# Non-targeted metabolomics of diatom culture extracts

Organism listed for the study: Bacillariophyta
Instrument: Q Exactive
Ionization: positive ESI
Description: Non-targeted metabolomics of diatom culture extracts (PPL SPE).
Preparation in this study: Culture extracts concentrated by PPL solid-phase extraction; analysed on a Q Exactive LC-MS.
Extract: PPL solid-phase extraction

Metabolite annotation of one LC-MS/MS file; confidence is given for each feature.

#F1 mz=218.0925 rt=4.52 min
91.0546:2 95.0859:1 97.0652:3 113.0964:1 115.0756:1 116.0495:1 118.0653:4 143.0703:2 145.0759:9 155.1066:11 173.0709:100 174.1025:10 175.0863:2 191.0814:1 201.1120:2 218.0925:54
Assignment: Ion formula probably C11H12N3O2+. (p = 0.88).
Peak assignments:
- 218.0925 precursor
- 174.1025 C10H12N3+ loss of CO2
- 173.0709 C10H9N2O+ loss of CH3NO
- 145.0759 C9H9N2+ loss of C2H3NO2
- 118.0653 C8H8N+

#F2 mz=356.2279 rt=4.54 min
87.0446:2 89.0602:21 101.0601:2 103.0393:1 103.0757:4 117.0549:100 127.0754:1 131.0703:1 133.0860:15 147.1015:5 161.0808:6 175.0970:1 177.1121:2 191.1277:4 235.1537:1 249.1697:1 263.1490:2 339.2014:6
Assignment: Likely formula C15H30O8 ([M+NH4]+, ion C15H34NO8+). (p = 0.98).
Peak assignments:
- 339.2014 C15H31O8+ loss of NH3
- 161.0808 C7H13O4+
- 147.1015 C7H15O3+
- 117.0549 C5H9O3+
- 89.0602 C4H9O2+
Possible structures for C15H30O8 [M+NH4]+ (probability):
- CCOCCOCCOCCOCCOCCOCC(=O)OC (0.18)
- COCCOCCOCCOCCOCCOCCC(=O)OC (0.09)
- CCOC(=O)COCCOCCOCCOCCOCCOC (0.03)
- none of these (0.70)

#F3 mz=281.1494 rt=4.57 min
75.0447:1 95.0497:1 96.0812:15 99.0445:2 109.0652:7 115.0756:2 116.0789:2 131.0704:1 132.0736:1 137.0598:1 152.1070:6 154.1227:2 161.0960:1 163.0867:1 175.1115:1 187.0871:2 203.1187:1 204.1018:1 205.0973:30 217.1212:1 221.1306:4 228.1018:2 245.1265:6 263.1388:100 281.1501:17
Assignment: Ion formula probably C14H21N2O4+. (p = 0.80).
Peak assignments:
- 281.1501 precursor
- 263.1388 C14H19N2O3+ loss of H2O
- 205.0973 C11H13N2O2+ loss of C3H8O2
- 152.1070 C9H14NO+
- 109.0652 C7H9O+
- 96.0812 C6H10N+

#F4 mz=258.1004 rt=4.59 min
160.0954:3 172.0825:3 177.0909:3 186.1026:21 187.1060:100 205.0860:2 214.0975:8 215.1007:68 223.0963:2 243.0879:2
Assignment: Unknown.

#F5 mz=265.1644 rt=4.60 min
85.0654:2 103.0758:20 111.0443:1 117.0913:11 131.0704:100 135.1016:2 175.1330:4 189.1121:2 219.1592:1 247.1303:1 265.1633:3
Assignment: Likely formula C12H24O6 ([M+H]+, ion C12H25O6+). (p = 0.97).
Peak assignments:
- 265.1633 precursor
- 175.1330 C9H19O3+ loss of C3H6O3
- 131.0704 C6H11O3+
- 117.0913 C6H13O2+
- 103.0758 C5H11O2+
Possible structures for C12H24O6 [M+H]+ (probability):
- CC(O)COC(C)COC(C)COC(C)C(=O)O (in silico) (0.15)
- 2-[2-(2-hydroxypropoxy)propoxy]propyl 2-hydroxypropanoate, CC(O)COC(C)COC(C)COC(=O)C(C)O (0.05)
- 18-Crown-6, C1COCCOCCOCCOCCOCCO1 (0.03)
- none of these (0.77)

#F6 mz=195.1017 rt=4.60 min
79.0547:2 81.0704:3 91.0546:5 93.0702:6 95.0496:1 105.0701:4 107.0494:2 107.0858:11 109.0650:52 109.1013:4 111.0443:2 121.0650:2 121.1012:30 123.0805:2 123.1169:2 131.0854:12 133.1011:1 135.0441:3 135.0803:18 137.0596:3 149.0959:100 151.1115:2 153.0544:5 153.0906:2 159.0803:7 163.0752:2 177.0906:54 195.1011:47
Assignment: Level 3: related to the [M+H]+ ion of Terrecyclic Acid, C=C1C(=O)CC2C3CCC(C(=O)O)C12CC3(C)C, with -C4H6 (-54.0470 Da). 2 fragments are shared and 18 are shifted. Formula C11H14O3, [M+H]+. The formula is firmer than the structure.
Peak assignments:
- 195.1011 precursor
- 177.0906 C11H13O2+ loss of H2O
- 159.0803 C11H11O+ loss of 2 H2O
- 153.0906 C9H13O2+ loss of C2H2O
- 131.0854 C10H11+ loss of CH2O2 + H2O
- 121.0650 C8H9O+ loss of C3H6O2
- 111.0443 C6H7O2+ loss of C5H8O
- 109.0650 C7H9O+ loss of C4H6O2
- 107.0858 C8H11+ loss of C3H4O3
- 107.0494 C7H7O+ loss of C4H8O2
- 105.0701 C8H9+ loss of C3H6O3
- 93.0702 C7H9+
- 91.0546 C7H7+
- 81.0704 C6H9+
- 79.0547 C6H7+

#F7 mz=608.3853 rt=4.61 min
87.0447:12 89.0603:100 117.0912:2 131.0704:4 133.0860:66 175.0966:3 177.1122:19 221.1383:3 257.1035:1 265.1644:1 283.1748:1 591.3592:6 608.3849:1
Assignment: HO-PEG13-OH, OCCOCCOCCOCCOCCOCCOCCOCCOCCOCCOCCOCCOCCO; C26H54O14, [M+NH4]+. No standard was run. Class: Organooxygen compounds. (p = 0.97).
Peak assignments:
- 608.3849 precursor
- 591.3592 C26H55O14+ loss of NH3
- 177.1122 C8H17O4+
- 131.0704 C6H11O3+
- 89.0603 C4H9O2+
- 87.0447 C4H7O2+
Possible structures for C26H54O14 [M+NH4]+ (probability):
- HO-PEG13-OH, OCCOCCOCCOCCOCCOCCOCCOCCOCCOCCOCCOCCOCCO (0.97)
- none of these (0.03)

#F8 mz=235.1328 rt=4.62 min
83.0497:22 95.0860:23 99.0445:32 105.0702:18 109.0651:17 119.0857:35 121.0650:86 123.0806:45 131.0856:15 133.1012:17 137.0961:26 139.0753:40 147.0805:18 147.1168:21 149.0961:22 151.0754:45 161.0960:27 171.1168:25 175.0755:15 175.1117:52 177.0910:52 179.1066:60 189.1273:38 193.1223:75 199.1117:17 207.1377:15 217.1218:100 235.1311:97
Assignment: Not annotated.

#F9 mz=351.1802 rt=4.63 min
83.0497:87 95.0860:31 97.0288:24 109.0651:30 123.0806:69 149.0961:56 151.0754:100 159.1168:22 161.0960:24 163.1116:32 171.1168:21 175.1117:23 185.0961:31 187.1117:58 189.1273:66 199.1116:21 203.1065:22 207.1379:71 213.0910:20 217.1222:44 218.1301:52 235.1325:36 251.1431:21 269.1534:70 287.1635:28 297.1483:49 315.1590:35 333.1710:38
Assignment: Likely formula C19H26O6 ([M+H]+, ion C19H27O6+). (p = 0.95).
Peak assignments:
- 315.1590 C19H23O4+ loss of 2 H2O
- 297.1483 C19H21O3+ loss of 3 H2O
- 287.1635 C18H23O3+ loss of CH2O2 + H2O
- 269.1534 C18H21O2+ loss of CH6O4
- 251.1431 C18H19O+
- 235.1325 C14H19O3+
- 218.1301 C14H18O2+•
- 217.1222 C14H17O2+
- 207.1379 C13H19O2+
- 203.1065 C13H15O2+
- 199.1116 C14H15O+
- 189.1273 C13H17O+
- 187.1117 C13H15O+
- 185.0961 C13H13O+
- 175.1117 C12H15O+
- 171.1168 C13H15+
- 163.1116 C11H15O+
- 161.0960 C11H13O+
- 159.1168 C12H15+
- 151.0754 C9H11O2+
- 109.0651 C7H9O+
- 97.0288 C5H5O2+
- 95.0860 C7H11+
- 83.0497 C5H7O+

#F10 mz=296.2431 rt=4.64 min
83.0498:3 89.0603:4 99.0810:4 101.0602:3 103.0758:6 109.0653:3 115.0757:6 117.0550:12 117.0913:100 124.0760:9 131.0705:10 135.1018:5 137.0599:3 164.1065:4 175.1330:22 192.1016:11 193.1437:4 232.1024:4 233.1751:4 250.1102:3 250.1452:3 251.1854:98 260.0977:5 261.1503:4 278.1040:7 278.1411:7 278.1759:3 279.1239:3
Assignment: Likely formula C14H30O5 ([M+NH4]+, ion C14H34NO5+). (p = 0.92).
Peak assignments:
- 251.1854 C12H27O5+ loss of C2H7N
- 135.1018 C6H15O3+
- 131.0705 C6H11O3+
- 117.0913 C6H13O2+
- 117.0550 C5H9O3+
- 115.0757 C6H11O2+
- 103.0758 C5H11O2+

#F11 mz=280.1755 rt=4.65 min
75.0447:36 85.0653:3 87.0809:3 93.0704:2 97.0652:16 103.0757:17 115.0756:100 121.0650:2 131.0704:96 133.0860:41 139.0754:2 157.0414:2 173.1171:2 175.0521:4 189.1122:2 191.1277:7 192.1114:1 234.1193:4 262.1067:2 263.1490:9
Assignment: Likely formula C12H22O6 ([M+NH4]+, ion C12H26NO6+). (p = 0.99).
Peak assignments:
- 263.1490 C12H23O6+ loss of NH3
- 191.1277 C9H19O4+ loss of C3H7NO2
- 131.0704 C6H11O3+
- 115.0756 C6H11O2+
- 103.0757 C5H11O2+
- 97.0652 C6H9O+
- 75.0447 C3H7O2+

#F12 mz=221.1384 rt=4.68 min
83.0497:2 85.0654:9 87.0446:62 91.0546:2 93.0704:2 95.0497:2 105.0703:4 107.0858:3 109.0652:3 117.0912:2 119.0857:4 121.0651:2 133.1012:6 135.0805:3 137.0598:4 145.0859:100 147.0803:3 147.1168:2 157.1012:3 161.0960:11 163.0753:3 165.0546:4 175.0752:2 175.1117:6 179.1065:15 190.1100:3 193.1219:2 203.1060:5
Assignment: Likely formula C10H20O5 ([M+H]+, ion C10H21O5+). (p = 0.95).
Peak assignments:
- 137.0598 C8H9O2+ loss of C2H12O3
- 87.0446 C4H7O2+
- 85.0654 C5H9O+

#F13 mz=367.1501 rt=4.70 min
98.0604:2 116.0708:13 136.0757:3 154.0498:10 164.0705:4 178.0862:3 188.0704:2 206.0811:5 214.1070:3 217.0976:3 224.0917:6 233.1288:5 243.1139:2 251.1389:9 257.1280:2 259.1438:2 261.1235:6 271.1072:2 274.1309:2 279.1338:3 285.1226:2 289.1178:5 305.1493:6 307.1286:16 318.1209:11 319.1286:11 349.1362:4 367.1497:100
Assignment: Likely formula C17H22N2O7 ([M+H]+, ion C17H23N2O7+). (p = 0.93).
Peak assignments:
- 367.1497 precursor
- 319.1286 C16H19N2O5+ loss of CH4O2
- 318.1209 C16H18N2O5+•
- 307.1286 C15H19N2O5+ loss of C2H4O2
- 305.1493 C16H21N2O4+ loss of CH2O3
- 289.1178 C15H17N2O4+ loss of C2H6O3
- 285.1226 C16H17N2O3+ loss of CH6O4
- 279.1338 C14H19N2O4+ loss of C3H4O3
- 274.1309 C15H18N2O3+•
- 271.1072 C15H15N2O3+ loss of C2H8O4
- 261.1235 C14H17N2O3+
- 259.1438 C15H19N2O2+
- 257.1280 C15H17N2O2+
- 251.1389 C13H19N2O3+
- 233.1288 C13H17N2O2+
- 224.0917 C11H14NO4+
- 217.0976 C12H13N2O2+
- 214.1070 C10H16NO4+
- 206.0811 C11H12NO3+
- 188.0704 C11H10NO2+
- 178.0862 C10H12NO2+
- 164.0705 C9H10NO2+
- 154.0498 C7H8NO3+
- 136.0757 C8H10NO+
- 116.0708 C5H10NO2+
- 98.0604 C5H8NO+

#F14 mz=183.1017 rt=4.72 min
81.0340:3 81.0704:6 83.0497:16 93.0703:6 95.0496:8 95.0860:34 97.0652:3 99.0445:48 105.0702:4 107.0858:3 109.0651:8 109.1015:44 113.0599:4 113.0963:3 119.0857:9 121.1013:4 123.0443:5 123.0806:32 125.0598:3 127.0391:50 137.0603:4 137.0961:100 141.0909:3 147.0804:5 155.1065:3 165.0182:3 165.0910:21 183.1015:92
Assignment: The ion is C10H15O3+. (p = 1.00).
Peak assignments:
- 183.1015 precursor
- 165.0910 C10H13O2+ loss of H2O
- 147.0804 C10H11O+ loss of 2 H2O
- 137.0961 C9H13O+ loss of CH2O2
- 127.0391 C6H7O3+ loss of C4H8
- 123.0443 C7H7O2+ loss of C3H8O
- 119.0857 C9H11+ loss of CH2O2 + H2O
- 113.0599 C6H9O2+ loss of C4H6O
- 109.1015 C8H13+ loss of C2H2O3
- 109.0651 C7H9O+ loss of C3H6O2
- 105.0702 C8H9+ loss of C2H6O3
- 99.0445 C5H7O2+ loss of C5H8O
- 95.0860 C7H11+ loss of C3H4O3
- 95.0496 C6H7O+ loss of C4H8O2
- 93.0703 C7H9+ loss of C3H6O3
- 83.0497 C5H7O+
- 81.0704 C6H9+

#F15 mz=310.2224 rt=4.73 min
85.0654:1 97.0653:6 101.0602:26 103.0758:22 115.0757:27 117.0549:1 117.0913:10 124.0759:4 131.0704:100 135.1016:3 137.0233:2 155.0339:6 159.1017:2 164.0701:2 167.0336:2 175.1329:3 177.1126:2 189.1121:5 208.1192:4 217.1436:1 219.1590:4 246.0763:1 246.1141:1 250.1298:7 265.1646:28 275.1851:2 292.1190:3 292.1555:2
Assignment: The ion is C14H32NO6+. (p = 0.99).
Peak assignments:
- 265.1646 C12H25O6+ loss of C2H7N
- 131.0704 C6H11O3+
- 117.0913 C6H13O2+
- 115.0757 C6H11O2+
- 103.0758 C5H11O2+
- 101.0602 C5H9O2+
- 97.0653 C6H9O+

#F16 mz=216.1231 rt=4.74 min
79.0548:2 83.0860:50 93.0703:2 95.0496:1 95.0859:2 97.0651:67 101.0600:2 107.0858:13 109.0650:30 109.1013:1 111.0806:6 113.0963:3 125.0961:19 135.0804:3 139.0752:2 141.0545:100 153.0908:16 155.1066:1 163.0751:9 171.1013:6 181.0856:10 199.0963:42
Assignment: Likely formula C10H14O4 ([M+NH4]+, ion C10H18NO4+). (p = 0.98).
Peak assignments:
- 199.0963 C10H15O4+ loss of NH3
- 181.0856 C10H13O3+ loss of H2O + NH3
- 171.1013 C9H15O3+ loss of CH3NO
- 163.0751 C10H11O2+ loss of 2 H2O + NH3
- 153.0908 C9H13O2+ loss of CH5NO2
- 141.0545 C7H9O3+ loss of C3H9NO
- 125.0961 C8H13O+ loss of C2H5NO3
- 111.0806 C7H11O+
- 109.0650 C7H9O+
- 107.0858 C8H11+
- 97.0651 C6H9O+
- 83.0860 C6H11+

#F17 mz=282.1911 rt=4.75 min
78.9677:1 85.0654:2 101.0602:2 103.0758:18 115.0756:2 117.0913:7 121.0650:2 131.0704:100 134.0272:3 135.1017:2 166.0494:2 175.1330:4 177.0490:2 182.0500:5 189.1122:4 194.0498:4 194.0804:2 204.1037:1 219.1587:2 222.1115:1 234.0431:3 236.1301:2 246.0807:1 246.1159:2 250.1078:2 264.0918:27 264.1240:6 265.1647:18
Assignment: Likely formula C12H24O6 ([M+NH4]+, ion C12H28NO6+). (p = 0.90).
Peak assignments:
- 265.1647 C12H25O6+ loss of NH3
- 175.1330 C9H19O3+
- 131.0704 C6H11O3+
- 117.0913 C6H13O2+
- 103.0758 C5H11O2+
Possible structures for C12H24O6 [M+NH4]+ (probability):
- CC(O)COC(C)COC(C)COC(C)C(=O)O (in silico) (0.14)
- none of these (0.86)

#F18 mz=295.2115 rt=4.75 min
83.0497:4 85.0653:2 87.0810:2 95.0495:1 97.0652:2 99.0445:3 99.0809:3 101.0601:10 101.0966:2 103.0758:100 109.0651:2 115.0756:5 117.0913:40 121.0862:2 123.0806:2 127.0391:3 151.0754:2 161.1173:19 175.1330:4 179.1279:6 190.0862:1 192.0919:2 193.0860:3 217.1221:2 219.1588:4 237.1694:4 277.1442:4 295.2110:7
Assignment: Likely formula C14H30O6 ([M+H]+, ion C14H31O6+). (p = 0.97).
Peak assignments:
- 295.2110 precursor
- 179.1279 C8H19O4+
- 175.1330 C9H19O3+
- 161.1173 C8H17O3+
- 117.0913 C6H13O2+
- 115.0756 C6H11O2+
- 103.0758 C5H11O2+
- 101.0601 C5H9O2+
- 83.0497 C5H7O+
Possible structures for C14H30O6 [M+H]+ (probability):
- CC(O)COC(C)COC(C)COC(C)COCCO (in silico) (0.14)
- CC(O)COCC(C)OCCOC(C)COCC(C)O (0.03)
- none of these (0.83)

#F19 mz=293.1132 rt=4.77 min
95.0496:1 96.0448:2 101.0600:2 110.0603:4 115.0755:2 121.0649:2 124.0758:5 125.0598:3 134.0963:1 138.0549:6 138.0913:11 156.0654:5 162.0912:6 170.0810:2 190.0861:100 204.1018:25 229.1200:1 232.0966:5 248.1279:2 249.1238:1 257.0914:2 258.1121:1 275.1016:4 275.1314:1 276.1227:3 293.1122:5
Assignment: Likely formula C14H16N2O5 ([M+H]+, ion C14H17N2O5+). (p = 0.75).
Peak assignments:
- 293.1122 precursor
- 232.0966 C13H14NO3+ loss of CH3NO2
- 204.1018 C12H14NO2+ loss of C2H3NO3
- 190.0861 C11H12NO2+
- 162.0912 C10H12NO+
- 156.0654 C7H10NO3+
- 138.0913 C8H12NO+
- 138.0549 C7H8NO2+
- 124.0758 C7H10NO+
- 110.0603 C6H8NO+

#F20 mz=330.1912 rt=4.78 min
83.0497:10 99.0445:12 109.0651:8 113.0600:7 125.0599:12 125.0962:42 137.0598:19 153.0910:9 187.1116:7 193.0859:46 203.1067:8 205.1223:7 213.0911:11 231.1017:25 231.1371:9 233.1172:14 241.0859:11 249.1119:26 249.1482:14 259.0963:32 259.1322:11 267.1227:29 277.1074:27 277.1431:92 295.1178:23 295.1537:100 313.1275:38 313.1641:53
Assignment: Likely formula C16H24O6 ([M+NH4]+, ion C16H28NO6+). (p = 0.99).
Peak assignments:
- 313.1641 C16H25O6+ loss of NH3
- 295.1537 C16H23O5+ loss of H2O + NH3
- 277.1431 C16H21O4+ loss of 2 H2O + NH3
- 267.1227 C14H19O5+ loss of C2H9NO
- 259.1322 C16H19O3+ loss of H9NO3
- 249.1482 C15H21O3+ loss of CH7NO3
- 249.1119 C14H17O4+ loss of C2H11NO2
- 233.1172 C14H17O3+ loss of C2H11NO3
- 231.1371 C15H19O2+ loss of CH9NO4
- 231.1017 C14H15O3+ loss of C2H13NO3
- 213.0911 C14H13O2+
- 205.1223 C13H17O2+
- 203.1067 C13H15O2+
- 187.1116 C13H15O+
- 153.0910 C9H13O2+
- 137.0598 C8H9O2+
- 125.0962 C8H13O+
- 125.0599 C7H9O2+
- 113.0600 C6H9O2+
- 109.0651 C7H9O+
- 99.0445 C5H7O2+
- 83.0497 C5H7O+

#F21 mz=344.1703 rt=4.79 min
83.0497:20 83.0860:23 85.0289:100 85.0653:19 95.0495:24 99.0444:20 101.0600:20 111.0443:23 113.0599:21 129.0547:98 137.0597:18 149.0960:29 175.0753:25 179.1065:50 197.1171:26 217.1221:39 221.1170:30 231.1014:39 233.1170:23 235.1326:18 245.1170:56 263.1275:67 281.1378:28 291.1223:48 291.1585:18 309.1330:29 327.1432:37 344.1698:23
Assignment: Likely formula C16H22O7 ([M+NH4]+, ion C16H26NO7+). (p = 0.99).
Peak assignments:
- 344.1698 precursor
- 327.1432 C16H23O7+ loss of NH3
- 309.1330 C16H21O6+ loss of H2O + NH3
- 291.1223 C16H19O5+ loss of 2 H2O + NH3
- 281.1378 C15H21O5+ loss of CH5NO2
- 263.1275 C15H19O4+ loss of CH7NO3
- 245.1170 C15H17O3+ loss of CH9NO4
- 235.1326 C14H19O3+
- 233.1170 C14H17O3+
- 231.1014 C14H15O3+
- 221.1170 C13H17O3+
- 217.1221 C14H17O2+
- 197.1171 C11H17O3+
- 179.1065 C11H15O2+
- 175.0753 C11H11O2+
- 137.0597 C8H9O2+
- 129.0547 C6H9O3+
- 113.0599 C6H9O2+
- 111.0443 C6H7O2+
- 101.0600 C5H9O2+
- 99.0444 C5H7O2+
- 95.0495 C6H7O+
- 85.0653 C5H9O+
- 85.0289 C4H5O2+
- 83.0860 C6H11+
- 83.0497 C5H7O+

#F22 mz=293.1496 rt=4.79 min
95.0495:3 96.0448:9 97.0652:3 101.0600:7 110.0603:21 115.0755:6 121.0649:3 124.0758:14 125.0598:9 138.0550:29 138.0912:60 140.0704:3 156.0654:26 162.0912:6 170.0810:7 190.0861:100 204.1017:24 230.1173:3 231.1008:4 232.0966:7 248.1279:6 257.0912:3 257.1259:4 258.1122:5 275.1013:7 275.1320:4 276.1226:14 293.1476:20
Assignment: The ion is C15H21N2O4+. (p = 0.99).
Peak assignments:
- 293.1476 precursor
- 276.1226 C15H18NO4+ loss of NH3
- 258.1122 C15H16NO3+ loss of H2O + NH3
- 248.1279 C14H18NO3+ loss of CH3NO
- 232.0966 C13H14NO3+ loss of C2H7NO
- 231.1008 C14H15O3+ loss of CH6N2O
- 204.1017 C12H14NO2+ loss of C3H7NO2
- 190.0861 C11H12NO2+
- 170.0810 C8H12NO3+
- 162.0912 C10H12NO+
- 156.0654 C7H10NO3+
- 138.0912 C8H12NO+
- 138.0550 C7H8NO2+
- 125.0598 C7H9O2+
- 124.0758 C7H10NO+
- 115.0755 C6H11O2+
- 110.0603 C6H8NO+
- 101.0600 C5H9O2+
- 96.0448 C5H6NO+
